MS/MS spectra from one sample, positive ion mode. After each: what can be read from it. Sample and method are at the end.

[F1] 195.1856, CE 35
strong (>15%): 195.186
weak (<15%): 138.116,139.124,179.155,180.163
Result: Composition C12H23N2+; not identified further. Estimated probability 0.99. Retention time: 1195 s.
Peak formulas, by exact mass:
- 139.124 C8H15N2+ (loss of C4H8)
- 179.155 C11H19N2+ (loss of CH4)
- 195.186 C12H23N2+ (precursor)

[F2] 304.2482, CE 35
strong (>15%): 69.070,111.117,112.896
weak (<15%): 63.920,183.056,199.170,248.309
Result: [M+NH4]+ of C16H30O4: 2,2,4-Trimethyl-1,3-pentadienol diisobutyrate, CC(C)C(=O)OCC(C)(C)C(OC(=O)C(C)C)C(C)C. Likely class: Carboxylic acids and derivatives. Estimated probability 0.90. Retention time: 887 s.
Peak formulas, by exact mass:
- 69.070 C5H9+
- 111.117 C8H15+
- 199.170 C12H23O2+
Ranked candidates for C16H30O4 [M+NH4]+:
- 90% 2,2,4-Trimethyl-1,3-pentadienol diisobutyrate, CC(C)C(=O)OCC(C)(C)C(OC(=O)C(C)C)C(C)C
- 10% something else

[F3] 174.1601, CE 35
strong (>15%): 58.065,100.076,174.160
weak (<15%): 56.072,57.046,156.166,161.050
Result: C8H20N3O+; most likely C8H19N3O as [M+H]+. No structure assigned. Likely class: Carboxylic acids and derivatives. Estimated probability 0.94. Retention time: 782 s.
Peak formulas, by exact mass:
- 57.046 C2H5N2+
- 58.065 C3H8N+
- 100.076 C5H10NO+ (loss of C3H10N2)
- 174.160 C8H20N3O+ (precursor)
Ranked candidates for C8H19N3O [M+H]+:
- 13% N-[3-(3-aminopropylamino)propyl]acetamide, CC(=O)NCCCNCCCN
- 87% something else

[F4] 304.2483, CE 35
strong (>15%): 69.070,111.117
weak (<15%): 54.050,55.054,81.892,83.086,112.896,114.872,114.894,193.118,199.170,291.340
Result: [M+NH4]+ of C16H30O4: 2,2,4-Trimethyl-1,3-pentadienol diisobutyrate, CC(C)C(=O)OCC(C)(C)C(OC(=O)C(C)C)C(C)C. Likely class: Carboxylic acids and derivatives. Estimated probability 0.90. Retention time: 913 s.
Peak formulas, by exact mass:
- 55.054 C4H7+
- 69.070 C5H9+
- 83.086 C6H11+
- 111.117 C8H15+
- 199.170 C12H23O2+
Ranked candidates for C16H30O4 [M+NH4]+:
- 90% 2,2,4-Trimethyl-1,3-pentadienol diisobutyrate, CC(C)C(=O)OCC(C)(C)C(OC(=O)C(C)C)C(C)C
- 10% something else

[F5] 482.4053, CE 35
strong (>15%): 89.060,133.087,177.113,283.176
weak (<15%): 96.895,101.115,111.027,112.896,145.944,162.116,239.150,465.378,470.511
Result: C25H56NO7+; most likely C25H52O7 as [M+NH4]+. No structure assigned. Likely class: Organooxygen compounds. Estimated probability 0.92. Retention time: 1177 s.
Peak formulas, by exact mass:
- 239.150 C10H23O6+
- 283.176 C12H27O7+
Ranked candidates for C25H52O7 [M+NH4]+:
- 28% CCCCCCCCCCCCCOCCOCCOCCOCCOCCOCCO
- 6% CCCCCCCCCCCC(C)OCCOCCOCCOCCOCCOCCO (in silico)
- 66% something else

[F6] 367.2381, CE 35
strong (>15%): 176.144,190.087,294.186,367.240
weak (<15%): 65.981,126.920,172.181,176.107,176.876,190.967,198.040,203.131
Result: Tentative: 2-Benzyl-2-dimethylamino-1-(4-morpholinophenyl)-1-butanone (C23H30N2O2, [M+H]+), C1COCCN1c1ccc(C(=O)C(CC)(Cc2ccccc2)N(C)C)cc1, or a close isomer. Retention time: 1183 s.
Peak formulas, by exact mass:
- 176.107 C11H14NO+
- 176.144 C12H18N+
- 190.087 C11H12NO2+
- 294.186 C20H24NO+ (loss of C3H7NO)
- 367.240 C23H31N2O2+ (precursor)

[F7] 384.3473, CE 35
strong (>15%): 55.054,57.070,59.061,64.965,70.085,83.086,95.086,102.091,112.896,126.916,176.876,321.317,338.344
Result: Composition C23H46NO3+; not identified further. Estimated probability 0.98. Retention time: 1183 s.
Peak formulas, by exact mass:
- 55.054 C4H7+
- 57.070 C4H9+
- 83.086 C6H11+
- 95.086 C7H11+
- 102.091 C5H12NO+
- 321.317 C22H41O+ (loss of CH5NO2)
- 338.344 C22H44NO+ (loss of CH2O2)
Ranked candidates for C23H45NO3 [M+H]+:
- 15% Serinolamide A, CCCCCCCCCCCCCC=CCCC(=O)N(C)C(CO)COC
- 85% something else

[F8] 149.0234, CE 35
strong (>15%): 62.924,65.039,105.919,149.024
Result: Composition C8H5O3+; not identified further. Possibly formed in the source. Estimated probability 0.95. Retention time: 1057 s.
Peak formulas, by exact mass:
- 65.039 C5H5+ (loss of C3O3)
- 149.024 C8H5O3+ (precursor)

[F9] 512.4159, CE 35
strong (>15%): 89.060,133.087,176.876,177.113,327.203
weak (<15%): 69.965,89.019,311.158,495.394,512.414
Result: C26H58NO8+; most likely C26H54O8 as [M+NH4]+. No structure assigned. Likely class: Organooxygen compounds. Estimated probability 0.94. Retention time: 1177 s.
Peak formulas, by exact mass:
- 89.060 C4H9O2+
- 133.087 C6H13O3+
- 177.113 C8H17O4+
- 327.203 C14H31O8+
- 512.414 C26H58NO8+ (precursor)
Ranked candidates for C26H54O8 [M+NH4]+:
- 30% Dodecylheptaglycol, CCCCCCCCCCCCOCCOCCOCCOCCOCCOCCOCCO
- 5% CCCCCCCCCCC(C)OCCOCCOCCOCCOCCOCCOCCO (in silico)
- 65% something else

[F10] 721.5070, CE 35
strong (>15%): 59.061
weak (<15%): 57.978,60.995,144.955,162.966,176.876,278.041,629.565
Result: Composition C44H70N2O4P+; not identified further. This ion alone may not settle the call. Estimated probability 0.90. Retention time: 1198 s.
Peak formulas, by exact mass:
- 59.061 C2H7N2+

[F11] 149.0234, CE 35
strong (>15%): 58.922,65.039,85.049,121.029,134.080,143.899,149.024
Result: Composition C8H5O3+; not identified further. Estimated probability 0.99. Retention time: 1089 s.
Peak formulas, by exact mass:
- 65.039 C5H5+ (loss of C3O3)
- 121.029 C7H5O2+ (loss of CO)
- 149.024 C8H5O3+ (precursor)

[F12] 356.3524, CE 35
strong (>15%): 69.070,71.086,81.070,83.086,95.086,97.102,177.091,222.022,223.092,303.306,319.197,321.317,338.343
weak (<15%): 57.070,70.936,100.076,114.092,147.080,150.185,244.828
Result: Composition C22H46NO2+; not identified further. Likely class: Fatty Acyls. Estimated probability 1.00. Retention time: 1181 s.
Peak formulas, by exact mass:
- 57.070 C4H9+
- 69.070 C5H9+
- 71.086 C5H11+
- 81.070 C6H9+
- 83.086 C6H11+
- 95.086 C7H11+
- 97.102 C7H13+
- 100.076 C5H10NO+
- 114.092 C6H12NO+
- 303.306 C22H39+ (loss of 2 H2O + NH3)
- 321.317 C22H41O+ (loss of H2O + NH3)
- 338.343 C22H44NO+ (loss of H2O)

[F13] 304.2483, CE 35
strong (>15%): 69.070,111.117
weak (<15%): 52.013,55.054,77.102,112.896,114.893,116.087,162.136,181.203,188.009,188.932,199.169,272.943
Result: Composition C16H34NO4+; not identified further. This ion alone may not settle the call. Estimated probability 0.93. Retention time: 774 s.
Peak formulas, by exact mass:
- 55.054 C4H7+
- 69.070 C5H9+
- 111.117 C8H15+
- 199.169 C12H23O2+

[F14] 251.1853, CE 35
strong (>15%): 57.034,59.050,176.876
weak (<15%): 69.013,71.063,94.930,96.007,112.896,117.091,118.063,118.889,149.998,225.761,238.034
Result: Composition C12H27O5+; not identified further. This ion alone may not settle the call. Estimated probability 0.96. Retention time: 778 s.
Peak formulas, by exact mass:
- 57.034 C3H5O+
- 59.050 C3H7O+
- 117.091 C6H13O2+

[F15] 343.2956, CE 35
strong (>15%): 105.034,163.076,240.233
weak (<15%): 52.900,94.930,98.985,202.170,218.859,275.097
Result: Composition C19H39N2O3+; not identified further. Likely class: Carboxylic acids and derivatives. Estimated probability 1.00. Retention time: 1178 s.
Peak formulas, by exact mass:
- 105.034 C7H5O+
- 163.076 C10H11O2+
- 240.233 C15H30NO+

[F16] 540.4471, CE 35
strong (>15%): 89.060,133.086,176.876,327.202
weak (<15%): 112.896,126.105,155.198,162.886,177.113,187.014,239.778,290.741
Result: C28H62NO8+; most likely C28H58O8 as [M+NH4]+. No structure assigned. Likely class: Organooxygen compounds. Estimated probability 0.93. Retention time: 1179 s.
Peak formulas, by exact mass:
- 327.202 C14H31O8+
Ranked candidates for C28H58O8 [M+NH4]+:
- 58% CCCCCCCCCCCCCCOCCOCCOCCOCCOCCOCCOCCO
- 42% something else

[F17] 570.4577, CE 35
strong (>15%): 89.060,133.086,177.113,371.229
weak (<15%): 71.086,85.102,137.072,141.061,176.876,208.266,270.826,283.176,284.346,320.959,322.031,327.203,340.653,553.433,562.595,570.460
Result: C29H64NO9+; most likely C29H60O9 as [M+NH4]+. No structure assigned. Estimated probability 0.91. Retention time: 1177 s.
Peak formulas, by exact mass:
- 71.086 C5H11+
- 85.102 C6H13+
- 89.060 C4H9O2+
- 133.086 C6H13O3+
- 177.113 C8H17O4+
- 283.176 C12H27O7+
- 327.203 C14H31O8+
- 371.229 C16H35O9+
- 553.433 C29H61O9+ (loss of NH3)
- 570.460 C29H64NO9+ (precursor)
Ranked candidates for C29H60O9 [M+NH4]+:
- 23% CCCCCCCCCCCC(C)OCCOCCOCCOCCOCCOCCOCCOCCO
- 6% CCCCCCCCCCCCCOCCOCCOCCOCCOCCOCCOCCOCCO
- 3% CCCCCCC(CCCCCC)OCCOCCOCCOCCOCCOCCOCCOCCO (in silico)
- 68% something else

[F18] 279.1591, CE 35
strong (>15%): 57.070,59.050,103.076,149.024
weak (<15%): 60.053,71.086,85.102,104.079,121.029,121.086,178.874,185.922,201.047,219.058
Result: Composition C16H23O4+; not identified further. Likely class: Benzene and substituted derivatives. Estimated probability 1.00. Retention time: 687 s.
Peak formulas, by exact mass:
- 57.070 C4H9+
- 59.050 C3H7O+
- 71.086 C5H11+
- 85.102 C6H13+
- 103.076 C5H11O2+
- 121.086 C5H13O3+
- 149.024 C8H5O3+
Ranked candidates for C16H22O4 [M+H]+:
- 16% Diisobutyl phthalate, CC(C)COC(=O)c1ccccc1C(=O)OCC(C)C
- 7% Octyl hydrogen phthalate, CCCCCCCCOC(=O)c1ccccc1C(=O)O
- 5% Dibutyl phthalate, CCCCOC(=O)c1ccccc1C(=O)OCCCC
- 72% something else

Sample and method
Organism or sample type: Vibrio cholerae
MS platform: Thermo Fusion Orbitrap
Material: bacterial cells
Method: hilic pos
Strain: N16961 background
Sample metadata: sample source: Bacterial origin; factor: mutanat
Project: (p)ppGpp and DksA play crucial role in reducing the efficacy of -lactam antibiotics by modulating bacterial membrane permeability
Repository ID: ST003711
